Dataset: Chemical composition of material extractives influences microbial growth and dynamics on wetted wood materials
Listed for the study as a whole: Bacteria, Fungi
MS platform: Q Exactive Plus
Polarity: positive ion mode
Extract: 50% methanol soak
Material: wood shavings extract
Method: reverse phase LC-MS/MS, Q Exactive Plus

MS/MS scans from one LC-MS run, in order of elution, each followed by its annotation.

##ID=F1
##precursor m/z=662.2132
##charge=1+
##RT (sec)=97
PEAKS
69.0334 <2087> C4H5O+
71.0127 <5435> C3H3O2+
71.0490 <2101> C4H7O+
83.0490 <8457> C5H7O+
85.0283 <8496> C4H5O2+
95.0489 <2047> C6H7O+
97.0282 <2856> C5H5O2+
97.0647 <2834> C6H9O+
111.0440 <7026> C6H7O2+
143.0700 <2091> C7H11O3+
157.0493 <7100> C7H9O4+
171.0649 <10000> C8H11O4+
241.0712 <2612> C11H13O6+
259.0819 <2460> C11H15O7+
Assignment: C24H40NO20+; most likely C24H36O20 as [M+NH4]+. No structure assigned.

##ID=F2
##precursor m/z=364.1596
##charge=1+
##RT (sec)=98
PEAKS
69.0334 <446> C4H5O+
79.0543 <533> C6H7+
85.0283 <1302> C4H5O2+
86.0350 <519>
107.0491 <10000> C7H7O+
116.9631 <892>
121.0646 <1087> C8H9O+
127.0388 <462> C6H7O3+
135.0439 <2365> C8H7O2+
137.0593 <864> C8H9O2+
149.0596 <8809> C9H9O2+
167.0702 <6157> C9H11O3+ (loss of C6H15NO6)
203.0524 <1747>
206.9580 <622>
Assignment: C15H26NO9+; most likely C15H22O9 as [M+NH4]+. No structure assigned.

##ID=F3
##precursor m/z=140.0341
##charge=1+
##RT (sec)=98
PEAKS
65.0385 <391> C5H5+ (loss of CHNO3)
67.0543 <453>
81.0334 <638> C5H5O+ (loss of CHNO2)
81.0699 <369>
83.0488 <493>
93.0333 <418>
93.0698 <405>
95.0490 <402>
95.0854 <830>
98.9611 <343>
111.0440 <971>
112.0391 <4941> C5H6NO2+ (loss of CO)
122.0235 <2817> C6H4NO2+ (loss of H2O)
140.0339 <10000> C6H6NO3+ (precursor)
Assignment: C6H6NO3+; most likely C6H5NO3 as [M+H]+. No structure assigned.
Structure candidates for C6H5NO3 [M+H]+, most likely first: 5-Hydroxypicolinic acid, O=C(O)c1ccc(O)cn1, p=0.16 | 2-oxo-3H-pyridine-6-carboxylic acid, O=C1CC=CC(C(=O)O)=N1, p=0.03 | something else, p=0.81

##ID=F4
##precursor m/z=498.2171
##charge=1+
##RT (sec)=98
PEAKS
85.0282 <3621> C4H5O2+
97.0283 <1538> C5H5O2+
125.0233 <3259> C6H5O3+
137.0596 <1956> C8H9O2+
149.0595 <1506> C9H9O2+
157.0493 <4636> C7H9O4+
165.0545 <3105> C9H9O3+
167.0701 <8950> C9H11O3+
177.0543 <8418> C10H9O3+
182.0568 <1940> C9H10O4+•
197.0806 <6572> C10H13O4+
209.0806 <10000> C11H13O4+
227.0909 <6426> C11H15O5+
271.1168 <1471> C13H19O6+
Assignment: C20H36NO13+; most likely C20H32O13 as [M+NH4]+. No structure assigned.

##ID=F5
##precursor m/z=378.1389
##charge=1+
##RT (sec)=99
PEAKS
69.0335 <405> C4H5O+
85.0284 <1689> C4H5O2+
97.0284 <501> C5H5O2+
119.0492 <272>
127.0384 <308>
137.0596 <9160> C8H9O2+
138.0630 <269>
149.0232 <1185> C8H5O3+
151.0755 <1176> C9H11O2+
153.0552 <282>
181.0494 <10000> C9H9O4+ (loss of C6H15NO6)
181.0854 <2175> C10H13O3+ (loss of C5H11NO7)
182.0530 <383>
298.7220 <215>
Assignment: C15H24NO10+; most likely C15H20O10 as [M+NH4]+. No structure assigned.

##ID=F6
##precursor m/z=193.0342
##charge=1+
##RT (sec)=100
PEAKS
68.9971 <2255> C3HO2+ (loss of C3H8O5)
69.0335 <4434> C4H5O+ (loss of C2H4O6)
83.0126 <1351> C4H3O2+ (loss of C2H6O5)
83.0490 <2454>
87.0439 <1777> C4H7O2+ (loss of C2H2O5)
95.0490 <3743>
101.0232 <1377> C4H5O3+ (loss of C2H4O4)
111.0076 <6987> C5H3O3+ (loss of CH6O4)
111.0439 <6260>
129.0181 <9844> C5H5O4+ (loss of CH2O2 + H2O)
129.0544 <2734>
139.0025 <10000>
139.0388 <1602>
157.0130 <1263> C6H5O5+ (loss of 2 H2O)
Assignment: C6H9O7+; most likely C6H8O7 as [M+H]+. No structure assigned.
Structure candidates for C6H8O7 [M+H]+, most likely first: Citric acid, O=C(O)CC(O)(CC(=O)O)C(=O)O, p=0.48 | 2-(dioxiran-3-ylmethyl)-2-hydroxybutanedioic acid, O=C(O)CC(O)(CC1OO1)C(=O)O, p=0.06 | 2-[(3R)-3,5,5-trihydroxy-2-oxooxolan-3-yl]acetic acid, O=C(O)CC1(O)CC(O)(O)OC1=O, p=0.03 | something else, p=0.43

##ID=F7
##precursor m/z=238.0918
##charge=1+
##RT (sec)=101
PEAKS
59.0492 <2515> C3H7O+ (loss of C5H9NO6)
81.0334 <5376> C5H5O+ (loss of C3H11NO6)
97.0283 <3018> C5H5O2+ (loss of C3H11NO5)
105.0335 <10000> C7H5O+ (loss of CH11NO6)
105.9626 <1219>
109.0284 <3469> C6H5O2+ (loss of C2H11NO5)
113.0231 <9028> C5H5O3+ (loss of C3H11NO4)
121.9579 <1287>
125.0230 <3669> C6H5O3+ (loss of C2H11NO4)
139.0387 <2566> C7H7O3+ (loss of CH9NO4)
163.0749 <7432>
167.0338 <5547> C8H7O4+ (loss of H9NO3)
185.0447 <5269> C8H9O5+ (loss of 2 H2O + NH3)
192.0656 <3516>
Assignment: C8H16NO7+; most likely C8H12O7 as [M+NH4]+. No structure assigned.

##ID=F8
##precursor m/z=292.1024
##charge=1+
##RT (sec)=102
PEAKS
69.0332 <792> C4H5O+
81.0336 <2666> C5H5O+
84.0443 <2820> C4H6NO+
97.0285 <2886> C5H5O2+ (loss of C6H13NO6)
109.0284 <1379> C6H5O2+ (loss of C5H13NO6)
111.0072 <1355> C5H3O3+ (loss of C6H15NO5)
113.0229 <3713> C5H5O3+ (loss of C6H13NO5)
114.0547 <737> C5H8NO2+ (loss of C6H10O6)
129.0182 <2898> C5H5O4+ (loss of C6H13NO4)
130.0498 <10000> C5H8NO3+ (loss of C6H10O5)
139.0025 <1494>
176.9971 <1716>
192.0647 <758> C10H10NO3+ (loss of CH8O5)
238.0707 <3484> C11H12NO5+ (loss of 3 H2O)
Assignment: The ion is C11H18NO8+.

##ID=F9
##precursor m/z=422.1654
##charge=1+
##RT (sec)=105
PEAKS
69.0336 <1230> C4H5O+
83.0491 <919> C5H7O+
85.0282 <968> C4H5O2+
95.0490 <1063> C6H7O+
97.0281 <320>
113.0595 <2180> C6H9O2+
127.0388 <3672> C6H7O3+
159.0649 <2498> C7H11O4+
171.0108 <4312>
179.0701 <10000> C10H11O3+
180.0728 <316>
183.0658 <649> C9H11O4+
197.0810 <1909> C10H13O4+
225.0746 <1813> C11H13O5+ (loss of C6H15NO6)
Assignment: C17H28NO11+; most likely C17H24O11 as [M+NH4]+. No structure assigned.

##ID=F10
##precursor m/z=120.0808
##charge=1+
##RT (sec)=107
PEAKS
55.0179 <793>
59.0492 <2407>
70.0123 <643>
73.0285 <2439>
75.0260 <751>
84.9599 <2559>
91.0542 <10000> C7H7+ (loss of CH3N)
92.0573 <1307>
93.0698 <2085> C7H9+ (loss of HCN)
101.0233 <3025>
102.0128 <510>
103.0542 <1556> C8H7+ (loss of NH3)
115.9641 <790>
120.0809 <5811> C8H10N+ (precursor)
Assignment: The ion is C8H10N+.

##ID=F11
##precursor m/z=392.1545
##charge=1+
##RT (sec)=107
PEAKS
71.0853 <329>
85.0283 <300>
125.0597 <2898> C7H9O2+
149.0233 <10000> C8H5O3+
149.0597 <3530> C9H9O2+
150.0267 <911>
151.0390 <1113> C8H7O3+
153.0545 <2810> C8H9O3+
165.0552 <498> C9H9O3+
167.0699 <1887> C9H11O3+
170.0441 <321>
177.0552 <1010> C10H9O3+
195.0650 <4392> C10H11O4+ (loss of C6H15NO6)
213.0754 <3079> C10H13O5+ (loss of C6H13NO5)
Assignment: C16H26NO10+; most likely C16H22O10 as [M+NH4]+. No structure assigned.

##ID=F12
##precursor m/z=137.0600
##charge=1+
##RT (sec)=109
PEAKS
72.9369 <241>
73.0646 <233>
74.0680 <504>
74.9526 <162>
79.0541 <99> C6H7+ (loss of C2H2O2)
81.0699 <352> C6H9+ (loss of C2O2)
90.9476 <165>
91.0542 <280> C7H7+ (loss of CH2O2)
94.0410 <392> C6H6O+•
95.0852 <212>
109.0646 <203> C7H9O+ (loss of CO)
118.0317 <183>
122.0362 <1189> C7H6O2+•
137.0596 <10000> C8H9O2+ (precursor)
Assignment: The ion is C8H9O2+. May be an in-source fragment.

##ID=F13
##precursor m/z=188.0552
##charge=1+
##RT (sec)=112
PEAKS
56.0497 <367>
84.0443 <1340> C4H6NO+ (loss of C3H4O4)
102.0549 <701> C4H8NO2+ (loss of C3H2O3)
111.0442 <338>
114.0547 <876> C5H8NO2+ (loss of C2H2O3)
124.0393 <312>
124.0758 <285>
129.0179 <243>
142.0497 <10000> C6H8NO3+ (loss of CH2O2)
142.0861 <663>
143.0533 <329>
170.0445 <2571> C7H8NO4+ (loss of H2O)
170.0809 <1954>
173.0832 <256>
Assignment: The ion is C7H10NO5+. Class: Carboxylic acids and derivatives.
Structure candidates for C7H9NO5 [M+H]+, most likely first: Macpca, O=C(O)CC(=O)NC1(C(=O)O)CC1, p=0.22 | something else, p=0.78

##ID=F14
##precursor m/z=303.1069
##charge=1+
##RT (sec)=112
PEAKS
85.0283 <3269> C4H5O2+
109.0282 <10000> C6H5O2+ (loss of C7H14O6)
111.1166 <2240> C8H15+ (loss of C5H4O8)
123.0438 <2223> C7H7O2+ (loss of C6H12O6)
140.0341 <4060>
141.0541 <3638> C7H9O3+ (loss of C6H10O5)
147.0439 <3503> C9H7O2+ (loss of C4H12O6)
151.0387 <5005> C8H7O3+ (loss of C5H12O5)
153.0543 <1975> C8H9O3+ (loss of C5H10O5)
165.0544 <2578> C9H9O3+ (loss of C4H10O5)
177.0542 <7129> C10H9O3+ (loss of C3H10O5)
189.0540 <3330> C11H9O3+ (loss of C2H10O5)
207.0654 <4382> C11H11O4+ (loss of C2H8O4)
286.2188 <2578>
Assignment: C13H19O8+; most likely C13H18O8 as [M+H]+. No structure assigned.
Structure candidates for C13H18O8 [M+H]+, most likely first: Tachioside, COc1cc(OC2OC(CO)C(O)C(O)C2O)ccc1O, p=0.19 | something else, p=0.81

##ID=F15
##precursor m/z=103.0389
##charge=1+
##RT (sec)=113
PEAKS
56.9651 <828>
57.0336 <593> C3H5O+ (loss of CH2O2)
58.0653 <518>
59.0494 <184>
60.0445 <769>
60.0807 <505>
70.0125 <492>
74.0600 <243>
74.0965 <1204>
84.0441 <219>
84.9596 <451>
85.0283 <10000> C4H5O2+ (loss of H2O)
86.0318 <394>
103.0390 <277> C4H7O3+ (precursor)
Assignment: C4H7O3+; most likely C4H6O3 as [M+H]+. No structure assigned.
Structure candidates for C4H6O3 [M+H]+, most likely first: Acetoacetic acid, CC(=O)CC(=O)O, p=0.29 | T-HCA, O=C(O)C=CCO, p=0.08 | something else, p=0.63

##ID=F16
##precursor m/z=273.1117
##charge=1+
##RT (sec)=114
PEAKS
87.0435 <922> C4H7O2+ (loss of C12H10O2)
97.0283 <1514> C5H5O2+ (loss of C11H12O2)
130.0497 <2681>
133.0282 <1047> C8H5O2+ (loss of C8H12O2)
137.0596 <10000> C8H9O2+ (loss of C8H8O2)
149.0601 <3208> C9H9O2+ (loss of C7H8O2)
165.0543 <2864> C9H9O3+ (loss of C7H8O)
177.0545 <2893> C10H9O3+ (loss of C6H8O)
181.0640 <9531> C13H9O+ (loss of C3H8O3)
193.0173 <974>
209.0596 <7349> C14H9O2+ (loss of C2H8O2)
213.0907 <7939> C14H13O2+ (loss of C2H4O2)
219.0647 <2358> C12H11O4+ (loss of C4H6)
241.0860 <3975> C15H13O3+ (loss of CH4O)
Assignment: The ion is C16H17O4+.

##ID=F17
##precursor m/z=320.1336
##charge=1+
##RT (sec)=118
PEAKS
61.0285 <233>
69.0335 <396>
81.0334 <351>
85.0283 <2045> C4H5O2+
97.0284 <803> C5H5O2+
99.0440 <117>
109.0283 <10000> C6H5O2+
110.0317 <298>
127.0389 <582> C6H7O3+ (loss of C7H15NO5)
141.0545 <8320> C7H9O3+ (loss of C6H13NO5)
142.0578 <387>
145.0495 <229>
177.0549 <224>
207.0650 <207>
Assignment: The ion is C13H22NO8+.

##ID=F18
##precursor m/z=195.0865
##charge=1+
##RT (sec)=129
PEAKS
73.0284 <2815> C3H5O2+ (loss of C4H10O4)
81.0335 <10000> C5H5O+ (loss of C2H10O5)
85.0284 <548> C4H5O2+ (loss of C3H10O4)
89.0596 <1328> C4H9O2+ (loss of C3H6O4)
109.0284 <2686> C6H5O2+ (loss of CH10O4)
109.9585 <449>
113.9403 <468>
113.9633 <581>
126.9718 <391>
135.0441 <535>
141.0547 <389>
163.0393 <414>
163.0752 <2644>
177.0906 <941>
Assignment: C7H15O6+; most likely C7H14O6 as [M+H]+. No structure assigned.
Structure candidates for C7H14O6 [M+H]+, most likely first: Quebrachitol, COC1C(O)C(O)C(O)C(O)C1O, p=0.29 | something else, p=0.71

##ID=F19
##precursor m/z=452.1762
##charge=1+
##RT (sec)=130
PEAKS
57.0337 <974> C3H5O+
69.0335 <4075> C4H5O+
73.0284 <4121> C3H5O2+
85.0283 <4568> C4H5O2+
87.0441 <715> C4H7O2+
97.0284 <6294> C5H5O2+
109.0284 <7373> C6H5O2+
115.0389 <2737> C5H7O3+
127.0388 <1421> C6H7O3+
141.0545 <10000> C7H9O3+
165.0546 <775> C9H9O3+
177.0543 <1031> C10H9O3+
207.0651 <887> C11H11O4+
219.0652 <770> C12H11O4+
Assignment: C18H30NO12+; most likely C18H26O12 as [M+NH4]+. No structure assigned.
Structure candidates for C18H26O12 [M+NH4]+, most likely first: COc1cc(OC2OC(COC3OCC(O)C(O)C3O)C(O)C(O)C2O)ccc1O, p=0.30 | Capparoside a, COc1cc(O)ccc1OC1OC(COC2OCC(O)C(O)C2O)C(O)C(O)C1O, p=0.11 | something else, p=0.59

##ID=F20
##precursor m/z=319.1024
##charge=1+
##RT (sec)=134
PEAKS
69.0333 <291>
81.0335 <217>
85.0283 <1641> C4H5O2+
97.0283 <941> C5H5O2+
109.0283 <3501> C6H5O2+
125.0232 <7373> C6H5O3+ (loss of C7H14O6)
127.0386 <350>
139.0387 <370>
141.0544 <2983> C7H9O3+ (loss of C6H10O6)
157.0493 <10000> C7H9O4+ (loss of C6H10O5)
158.0528 <433>
177.0542 <117>
Assignment: Formula C13H18O9 ([M+H]+), rings plus double bonds: 5. No structure assigned.
